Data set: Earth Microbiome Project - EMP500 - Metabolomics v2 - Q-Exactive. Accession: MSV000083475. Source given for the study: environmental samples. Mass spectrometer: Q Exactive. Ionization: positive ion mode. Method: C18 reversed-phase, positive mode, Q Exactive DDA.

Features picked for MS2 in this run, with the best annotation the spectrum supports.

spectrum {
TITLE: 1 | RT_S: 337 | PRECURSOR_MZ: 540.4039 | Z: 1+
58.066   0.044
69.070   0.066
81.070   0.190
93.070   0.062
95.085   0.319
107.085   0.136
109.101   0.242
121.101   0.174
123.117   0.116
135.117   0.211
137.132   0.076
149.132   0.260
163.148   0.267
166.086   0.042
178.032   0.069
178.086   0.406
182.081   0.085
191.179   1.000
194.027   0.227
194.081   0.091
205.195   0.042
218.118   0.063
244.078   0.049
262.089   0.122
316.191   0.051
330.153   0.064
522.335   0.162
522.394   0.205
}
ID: Precursor ion composition C34H54NO4+; no structure assigned.
Assigned peaks: 58.066: C3H8N+ | 69.070: C5H9+ | 81.070: C6H9+ | 93.070: C7H9+ | 95.085: C7H11+ | 107.085: C8H11+ | 109.101: C8H13+ | 123.117: C9H15+ | 137.132: C10H17+ | 149.132: C11H17+ | 163.148: C12H19+ | 166.086: C9H12NO2+ | 178.086: C10H12NO2+ | 182.081: C9H12NO3+ | 191.179: C14H23+ | 194.081: C10H12NO3+ | 205.195: C15H25+ | 218.118: C13H16NO2+ | 316.191: C19H26NO3+ | 522.394: C34H52NO3+ (loss of H2O)

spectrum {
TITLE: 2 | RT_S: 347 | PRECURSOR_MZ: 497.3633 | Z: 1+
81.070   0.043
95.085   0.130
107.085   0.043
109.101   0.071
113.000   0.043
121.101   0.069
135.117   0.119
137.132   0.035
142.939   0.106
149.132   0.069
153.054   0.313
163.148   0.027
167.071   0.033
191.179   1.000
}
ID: The ion is C32H49O4+.
Assigned peaks: 81.070: C6H9+ | 95.085: C7H11+ | 107.085: C8H11+ | 109.101: C8H13+ | 149.132: C11H17+ | 153.054: C8H9O3+ | 191.179: C14H23+

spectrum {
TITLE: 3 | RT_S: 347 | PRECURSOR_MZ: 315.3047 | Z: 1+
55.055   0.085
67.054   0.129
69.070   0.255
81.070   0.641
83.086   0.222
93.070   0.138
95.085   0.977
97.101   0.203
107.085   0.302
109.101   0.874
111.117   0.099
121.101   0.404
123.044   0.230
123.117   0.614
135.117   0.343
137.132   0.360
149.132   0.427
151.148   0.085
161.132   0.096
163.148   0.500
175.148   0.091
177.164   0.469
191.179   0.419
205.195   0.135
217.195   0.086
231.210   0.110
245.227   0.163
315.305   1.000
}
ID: The ion is C23H39+.
Assigned peaks: 55.055: C4H7+ | 67.054: C5H7+ | 69.070: C5H9+ | 81.070: C6H9+ | 83.086: C6H11+ | 93.070: C7H9+ | 95.085: C7H11+ | 97.101: C7H13+ | 107.085: C8H11+ | 109.101: C8H13+ | 111.117: C8H15+ | 123.117: C9H15+ | 137.132: C10H17+ | 149.132: C11H17+ | 151.148: C11H19+ | 161.132: C12H17+ | 163.148: C12H19+ | 175.148: C13H19+ | 177.164: C13H21+ | 191.179: C14H23+ | 205.195: C15H25+ | 217.195: C16H25+ (loss of C7H14) | 231.210: C17H27+ (loss of C6H12) | 245.227: C18H29+ (loss of C5H10) | 315.305: C23H39+ precursor

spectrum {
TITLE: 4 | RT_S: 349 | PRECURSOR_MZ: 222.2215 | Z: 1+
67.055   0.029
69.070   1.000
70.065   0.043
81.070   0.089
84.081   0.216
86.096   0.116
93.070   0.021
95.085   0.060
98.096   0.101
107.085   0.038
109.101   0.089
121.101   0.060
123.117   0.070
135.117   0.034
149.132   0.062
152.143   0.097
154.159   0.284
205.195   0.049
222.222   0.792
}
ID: Ion C15H28N+, likely [M+H]+ of C15H27N; structure open. Likely class: Organonitrogen compounds.
Possible structures for C15H27N [M+H]+ (probability): 3-methyl-N,N-bis(3-methylbut-2-enyl)but-2-en-1-amine, CC(C)=CCN(CC=C(C)C)CC=C(C)C (0.30) | not listed (0.70)
Assigned peaks: 69.070: C5H9+ | 70.065: C4H8N+ | 81.070: C6H9+ | 84.081: C5H10N+ | 86.096: C5H12N+ | 95.085: C7H11+ | 98.096: C6H12N+ | 109.101: C8H13+ | 123.117: C9H15+ (loss of C6H13N) | 149.132: C11H17+ (loss of C4H11N) | 152.143: C10H18N+ (loss of C5H10) | 154.159: C10H20N+ (loss of C5H8) | 205.195: C15H25+ (loss of NH3) | 222.222: C15H28N+ precursor

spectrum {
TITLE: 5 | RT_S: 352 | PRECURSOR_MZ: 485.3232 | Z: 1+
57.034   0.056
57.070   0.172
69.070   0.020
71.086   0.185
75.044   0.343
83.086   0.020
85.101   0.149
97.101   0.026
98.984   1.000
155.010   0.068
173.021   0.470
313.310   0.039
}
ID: [M+H]+ of LPG O-17:0, C23H49O8P.
Assigned peaks: 57.034: C3H5O+ | 57.070: C4H9+ | 71.086: C5H11+ | 75.044: C3H7O2+ | 85.101: C6H13+ | 98.984: H4O4P+ | 155.010: C3H8O5P+ | 173.021: C3H10O6P+

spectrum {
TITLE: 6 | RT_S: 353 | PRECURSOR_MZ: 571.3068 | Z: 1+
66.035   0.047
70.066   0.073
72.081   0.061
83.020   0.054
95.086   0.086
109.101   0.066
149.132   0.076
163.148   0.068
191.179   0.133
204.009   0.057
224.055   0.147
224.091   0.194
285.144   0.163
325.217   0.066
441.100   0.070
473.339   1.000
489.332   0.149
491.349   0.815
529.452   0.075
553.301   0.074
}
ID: Ion C31H48NaO6S+, likely [M+Na]+ of C31H48O6S; structure open.
Possible structures for C31H48O6S [M+Na]+ (probability): halisulfate 1, CC(=CCc1cc(O)ccc1O)CCCC(C)C(CC1C(C)=CCC2C(C)(C)CCCC12C)OS(=O)(=O)O (0.19) | not listed (0.81)
Assigned peaks: 95.086: C7H11+ | 109.101: C8H13+ | 149.132: C11H17+ | 163.148: C12H19+ | 191.179: C14H23+ | 473.339: C31H46NaO2+ (loss of H2O4S) | 489.332: C31H46NaO3+ (loss of H2O3S) | 491.349: C31H48NaO3+ (loss of SO3)

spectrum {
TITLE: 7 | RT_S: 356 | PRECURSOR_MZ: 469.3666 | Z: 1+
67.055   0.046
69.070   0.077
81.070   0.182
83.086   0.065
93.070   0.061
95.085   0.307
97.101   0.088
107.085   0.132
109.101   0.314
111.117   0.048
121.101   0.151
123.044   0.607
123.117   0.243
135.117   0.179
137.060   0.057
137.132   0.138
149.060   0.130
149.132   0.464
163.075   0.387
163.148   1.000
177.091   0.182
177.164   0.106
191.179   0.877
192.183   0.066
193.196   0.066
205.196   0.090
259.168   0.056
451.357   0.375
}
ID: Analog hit: Allobetulin | CC1(C)CCC23CCC4(C)C(CCC5C6(C)CCC(O)C(C)(C)C6CCC54C)C2C1OC3 | [M+H-H2O]+ | delta +43.9898 | +CO2. That gives C31H49O3+. Reads as a carboxyl group added. The scaffold is a hypothesis.
Assigned peaks: 67.055: C5H7+ | 69.070: C5H9+ | 81.070: C6H9+ | 83.086: C6H11+ | 93.070: C7H9+ | 95.085: C7H11+ | 97.101: C7H13+ | 107.085: C8H11+ | 109.101: C8H13+ | 123.044: C7H7O2+ | 123.117: C9H15+ | 137.060: C8H9O2+ | 137.132: C10H17+ | 149.060: C9H9O2+ | 149.132: C11H17+ | 163.075: C10H11O2+ | 163.148: C12H19+ | 177.091: C11H13O2+ | 177.164: C13H21+ | 191.179: C14H23+ | 205.196: C15H25+ | 259.168: C17H23O2+ | 451.357: C31H47O2+ (loss of H2O)

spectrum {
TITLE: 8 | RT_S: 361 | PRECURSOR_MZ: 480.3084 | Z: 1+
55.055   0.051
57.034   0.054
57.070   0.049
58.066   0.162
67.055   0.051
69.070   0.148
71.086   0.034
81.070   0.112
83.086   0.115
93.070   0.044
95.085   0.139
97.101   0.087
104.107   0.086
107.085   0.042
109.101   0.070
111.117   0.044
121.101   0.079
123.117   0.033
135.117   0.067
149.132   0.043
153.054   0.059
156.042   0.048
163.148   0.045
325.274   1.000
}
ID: Ion C23H47NO7P+, likely [M+H]+ of C23H46NO7P; structure open. Likely class: Glycerophospholipids.
Possible structures for C23H46NO7P [M+H]+ (probability): CCCCCCCC=CCCCCCCCC(=O)OCC(O)COP(=O)(O)OCCNC (in silico) (0.11) | CCCCCCC1CC1CCCCCCCC(=O)OCC(O)COP(=O)(O)OCCNC (in silico) (0.03) | not listed (0.86)
Assigned peaks: 55.055: C4H7+ | 57.034: C3H5O+ | 57.070: C4H9+ | 58.066: C3H8N+ | 67.055: C5H7+ | 69.070: C5H9+ | 81.070: C6H9+ | 83.086: C6H11+ | 93.070: C7H9+ | 95.085: C7H11+ | 97.101: C7H13+ | 104.107: C5H14NO+ | 107.085: C8H11+ | 109.101: C8H13+ | 111.117: C8H15+ | 149.132: C11H17+ | 153.054: C8H9O3+ | 156.042: C3H11NO4P+ | 163.148: C12H19+ | 325.274: C20H37O3+

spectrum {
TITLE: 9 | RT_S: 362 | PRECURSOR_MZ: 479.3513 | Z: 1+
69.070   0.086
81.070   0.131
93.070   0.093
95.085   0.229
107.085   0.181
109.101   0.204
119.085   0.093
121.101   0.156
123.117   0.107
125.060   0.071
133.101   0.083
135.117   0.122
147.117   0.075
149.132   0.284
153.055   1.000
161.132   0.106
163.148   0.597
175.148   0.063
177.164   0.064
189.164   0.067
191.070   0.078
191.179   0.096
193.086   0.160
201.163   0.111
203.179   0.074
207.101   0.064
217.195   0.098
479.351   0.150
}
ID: The ion is C32H47O3+.
Assigned peaks: 69.070: C5H9+ | 81.070: C6H9+ | 93.070: C7H9+ | 95.085: C7H11+ | 107.085: C8H11+ | 109.101: C8H13+ | 119.085: C9H11+ | 123.117: C9H15+ | 125.060: C7H9O2+ | 133.101: C10H13+ | 147.117: C11H15+ | 149.132: C11H17+ | 153.055: C8H9O3+ | 161.132: C12H17+ | 163.148: C12H19+ | 175.148: C13H19+ | 177.164: C13H21+ | 189.164: C14H21+ | 191.070: C11H11O3+ | 191.179: C14H23+ | 193.086: C11H13O3+ | 201.163: C15H21+ | 203.179: C15H23+ | 207.101: C12H15O3+ | 217.195: C16H25+ | 479.351: C32H47O3+ precursor

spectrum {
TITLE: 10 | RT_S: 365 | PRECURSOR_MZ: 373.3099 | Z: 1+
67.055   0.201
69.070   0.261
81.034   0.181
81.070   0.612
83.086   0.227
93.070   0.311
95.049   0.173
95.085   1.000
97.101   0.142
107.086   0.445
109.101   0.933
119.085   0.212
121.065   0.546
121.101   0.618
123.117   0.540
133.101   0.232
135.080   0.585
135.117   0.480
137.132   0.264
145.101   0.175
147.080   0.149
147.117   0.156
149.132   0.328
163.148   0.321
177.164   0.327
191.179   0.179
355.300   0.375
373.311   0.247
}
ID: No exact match. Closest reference: 11-oxo-alpha-amyrin, CC1CCC2(C)CCC3(C)C(=CC(=O)C4C5(C)CCC(O)C(C)(C)C5CCC43C)C2C1C ([M+H]+ 441.3727), shifted by -68.0626 (-C5H8). Ion C25H41O2+, neutral C25H40O2. Reads as a prenyl unit removed. Treat the relationship as a lead only.
Assigned peaks: 67.055: C5H7+ | 69.070: C5H9+ | 81.034: C5H5O+ | 81.070: C6H9+ | 83.086: C6H11+ | 93.070: C7H9+ | 95.049: C6H7O+ | 95.085: C7H11+ | 107.086: C8H11+ | 109.101: C8H13+ | 119.085: C9H11+ | 123.117: C9H15+ | 133.101: C10H13+ | 135.080: C9H11O+ | 137.132: C10H17+ | 145.101: C11H13+ | 147.080: C10H11O+ | 147.117: C11H15+ | 149.132: C11H17+ | 163.148: C12H19+ | 177.164: C13H21+ | 191.179: C14H23+ | 373.311: C25H41O2+ precursor

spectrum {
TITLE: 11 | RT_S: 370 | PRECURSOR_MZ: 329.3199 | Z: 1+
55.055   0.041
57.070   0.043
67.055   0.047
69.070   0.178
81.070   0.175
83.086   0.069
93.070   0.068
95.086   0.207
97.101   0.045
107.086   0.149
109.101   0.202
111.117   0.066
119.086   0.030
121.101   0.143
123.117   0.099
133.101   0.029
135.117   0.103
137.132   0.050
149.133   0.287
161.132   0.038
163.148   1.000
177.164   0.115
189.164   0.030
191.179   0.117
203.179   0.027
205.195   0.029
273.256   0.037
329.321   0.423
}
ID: The ion is C24H41+.
Assigned peaks: 55.055: C4H7+ | 57.070: C4H9+ | 67.055: C5H7+ | 69.070: C5H9+ | 81.070: C6H9+ | 83.086: C6H11+ | 93.070: C7H9+ | 95.086: C7H11+ | 97.101: C7H13+ | 107.086: C8H11+ | 109.101: C8H13+ | 111.117: C8H15+ | 123.117: C9H15+ | 137.132: C10H17+ | 149.133: C11H17+ | 163.148: C12H19+ | 177.164: C13H21+ | 191.179: C14H23+ | 329.321: C24H41+ precursor

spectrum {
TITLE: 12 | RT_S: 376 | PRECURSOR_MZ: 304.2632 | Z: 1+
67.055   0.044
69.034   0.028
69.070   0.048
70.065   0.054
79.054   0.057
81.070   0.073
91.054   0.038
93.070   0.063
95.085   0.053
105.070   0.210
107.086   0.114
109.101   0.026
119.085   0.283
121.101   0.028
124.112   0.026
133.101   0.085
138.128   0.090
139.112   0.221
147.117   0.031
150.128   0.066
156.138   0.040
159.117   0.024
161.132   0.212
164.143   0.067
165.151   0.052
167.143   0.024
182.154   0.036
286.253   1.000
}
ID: Ion C20H34NO+, likely [M+H]+ of C20H33NO; structure open.
Assigned peaks: 67.055: C5H7+ | 69.070: C5H9+ | 70.065: C4H8N+ | 79.054: C6H7+ | 81.070: C6H9+ | 93.070: C7H9+ | 95.085: C7H11+ | 105.070: C8H9+ | 107.086: C8H11+ | 119.085: C9H11+ | 133.101: C10H13+ | 138.128: C9H16N+ | 139.112: C9H15O+ | 150.128: C10H16N+ | 161.132: C12H17+ | 164.143: C11H18N+ | 286.253: C20H32N+ (loss of H2O)

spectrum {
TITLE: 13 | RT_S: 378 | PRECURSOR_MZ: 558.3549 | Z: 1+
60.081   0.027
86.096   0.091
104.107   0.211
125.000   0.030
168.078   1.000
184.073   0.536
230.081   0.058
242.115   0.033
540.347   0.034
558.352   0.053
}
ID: Level 3: LPC 21:4 | C29H52NO7P | [M+H]+.
Assigned peaks: 86.096: C5H12N+ | 104.107: C5H14NO+ | 168.078: C5H15NO3P+ | 184.073: C5H15NO4P+ | 230.081: C13H12NO3+ | 558.352: C29H53NO7P+ precursor

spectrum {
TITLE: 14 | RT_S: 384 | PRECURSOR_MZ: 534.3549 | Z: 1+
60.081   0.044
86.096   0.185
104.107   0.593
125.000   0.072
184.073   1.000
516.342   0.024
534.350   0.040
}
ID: Fragments are those of a lysophosphatidylcholine. Mass fits LPC 19:2, C27H52NO7P, as [M+H]+.
Assigned peaks: 60.081: C3H10N+ | 86.096: C5H12N+ | 104.107: C5H14NO+ | 125.000: C2H6O4P+ | 184.073: C5H15NO4P+ | 534.350: C27H53NO7P+ precursor

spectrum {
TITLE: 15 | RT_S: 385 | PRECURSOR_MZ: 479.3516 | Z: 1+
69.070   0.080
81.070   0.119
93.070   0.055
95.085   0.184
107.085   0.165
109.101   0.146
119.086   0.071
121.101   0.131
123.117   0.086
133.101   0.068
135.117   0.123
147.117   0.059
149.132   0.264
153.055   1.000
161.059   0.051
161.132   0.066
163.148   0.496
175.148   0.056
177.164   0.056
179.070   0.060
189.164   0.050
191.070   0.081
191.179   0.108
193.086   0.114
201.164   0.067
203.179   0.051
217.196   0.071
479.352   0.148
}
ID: The ion is C32H47O3+. Likely class: Prenol lipids.
Assigned peaks: 69.070: C5H9+ | 81.070: C6H9+ | 93.070: C7H9+ | 95.085: C7H11+ | 107.085: C8H11+ | 109.101: C8H13+ | 119.086: C9H11+ | 123.117: C9H15+ | 133.101: C10H13+ | 147.117: C11H15+ | 149.132: C11H17+ | 153.055: C8H9O3+ | 161.059: C10H9O2+ | 161.132: C12H17+ | 163.148: C12H19+ | 175.148: C13H19+ | 177.164: C13H21+ | 179.070: C10H11O3+ | 189.164: C14H21+ | 191.070: C11H11O3+ | 191.179: C14H23+ | 193.086: C11H13O3+ | 201.164: C15H21+ | 203.179: C15H23+ | 217.196: C16H25+ | 479.352: C32H47O3+ precursor

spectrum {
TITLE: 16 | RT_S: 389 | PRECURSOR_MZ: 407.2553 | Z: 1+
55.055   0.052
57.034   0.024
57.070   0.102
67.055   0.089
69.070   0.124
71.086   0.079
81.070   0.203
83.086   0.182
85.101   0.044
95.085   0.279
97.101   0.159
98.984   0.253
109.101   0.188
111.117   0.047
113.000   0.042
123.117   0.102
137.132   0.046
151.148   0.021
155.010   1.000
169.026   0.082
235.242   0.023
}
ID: The ion is C20H40O6P+.
Assigned peaks: 55.055: C4H7+ | 57.070: C4H9+ | 67.055: C5H7+ | 69.070: C5H9+ | 71.086: C5H11+ | 81.070: C6H9+ | 83.086: C6H11+ | 85.101: C6H13+ | 95.085: C7H11+ | 97.101: C7H13+ | 98.984: H4O4P+ | 109.101: C8H13+ | 111.117: C8H15+ | 113.000: CH6O4P+ | 123.117: C9H15+ | 137.132: C10H17+ | 155.010: C3H8O5P+ | 169.026: C4H10O5P+

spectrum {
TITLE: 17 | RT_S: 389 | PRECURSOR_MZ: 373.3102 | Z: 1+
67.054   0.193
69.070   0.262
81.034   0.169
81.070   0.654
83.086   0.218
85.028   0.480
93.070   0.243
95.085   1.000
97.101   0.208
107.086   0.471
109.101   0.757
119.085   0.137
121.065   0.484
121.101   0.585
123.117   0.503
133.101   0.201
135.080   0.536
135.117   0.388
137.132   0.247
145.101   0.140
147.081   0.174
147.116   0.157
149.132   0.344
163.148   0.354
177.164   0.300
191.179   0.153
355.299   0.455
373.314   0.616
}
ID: Not annotated.

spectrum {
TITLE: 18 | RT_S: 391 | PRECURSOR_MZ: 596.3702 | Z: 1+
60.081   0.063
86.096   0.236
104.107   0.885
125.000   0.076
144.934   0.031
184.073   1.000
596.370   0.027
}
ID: lysophosphatidylcholine; LPC 24:6; C32H54NO7P; [M+H]+.
Assigned peaks: 60.081: C3H10N+ | 86.096: C5H12N+ | 104.107: C5H14NO+ | 125.000: C2H6O4P+ | 184.073: C5H15NO4P+ | 596.370: C32H55NO7P+ precursor

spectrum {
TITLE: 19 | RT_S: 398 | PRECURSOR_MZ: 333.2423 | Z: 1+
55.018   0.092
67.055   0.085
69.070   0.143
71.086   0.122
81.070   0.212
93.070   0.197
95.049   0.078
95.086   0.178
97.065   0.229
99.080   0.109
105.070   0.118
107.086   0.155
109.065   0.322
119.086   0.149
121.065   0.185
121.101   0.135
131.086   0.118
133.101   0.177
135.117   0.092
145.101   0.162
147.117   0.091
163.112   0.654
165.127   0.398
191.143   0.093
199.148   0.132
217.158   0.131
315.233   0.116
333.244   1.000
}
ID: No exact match. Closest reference: FA 18:4;O ([M+H-H2O]+ 275.2006), shifted by +58.0419 (+C3H6O). That gives C21H33O3+. The link is tentative.
Assigned peaks: 55.018: C3H3O+ | 67.055: C5H7+ | 69.070: C5H9+ | 81.070: C6H9+ | 93.070: C7H9+ | 95.049: C6H7O+ | 95.086: C7H11+ | 97.065: C6H9O+ | 105.070: C8H9+ | 107.086: C8H11+ | 109.065: C7H9O+ | 119.086: C9H11+ | 121.065: C8H9O+ | 131.086: C10H11+ | 133.101: C10H13+ | 145.101: C11H13+ | 147.117: C11H15+ | 163.112: C11H15O+ | 165.127: C11H17O+ | 191.143: C13H19O+ | 217.158: C15H21O+ | 315.233: C21H31O2+ (loss of H2O) | 333.244: C21H33O3+ precursor

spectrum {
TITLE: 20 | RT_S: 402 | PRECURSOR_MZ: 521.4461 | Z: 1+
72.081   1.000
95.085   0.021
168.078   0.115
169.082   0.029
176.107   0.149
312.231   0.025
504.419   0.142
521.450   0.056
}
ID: The ion is C35H57N2O+.
Assigned peaks: 72.081: C4H10N+ | 176.107: C11H14NO+ | 504.419: C35H54NO+ (loss of NH3) | 521.450: C35H57N2O+ precursor

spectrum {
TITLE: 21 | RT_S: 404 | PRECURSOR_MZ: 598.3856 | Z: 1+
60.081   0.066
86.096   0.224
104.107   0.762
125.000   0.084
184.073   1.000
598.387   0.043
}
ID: LPC 24:5, C32H56NO7P, [M+H]+; lysophosphatidylcholine by its class-specific fragments.
Assigned peaks: 60.081: C3H10N+ | 86.096: C5H12N+ | 104.107: C5H14NO+ | 125.000: C2H6O4P+ | 184.073: C5H15NO4P+ | 598.387: C32H57NO7P+ precursor

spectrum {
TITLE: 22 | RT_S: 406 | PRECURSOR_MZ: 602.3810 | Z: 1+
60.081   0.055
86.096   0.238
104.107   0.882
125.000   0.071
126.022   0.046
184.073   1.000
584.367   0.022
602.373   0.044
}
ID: Ion C31H57NO8P+, likely [M+H]+ of C31H56NO8P; structure open. Likely class: Glycerophospholipids.
Assigned peaks: 60.081: C3H10N+ | 86.096: C5H12N+ | 104.107: C5H14NO+ | 125.000: C2H6O4P+ | 184.073: C5H15NO4P+
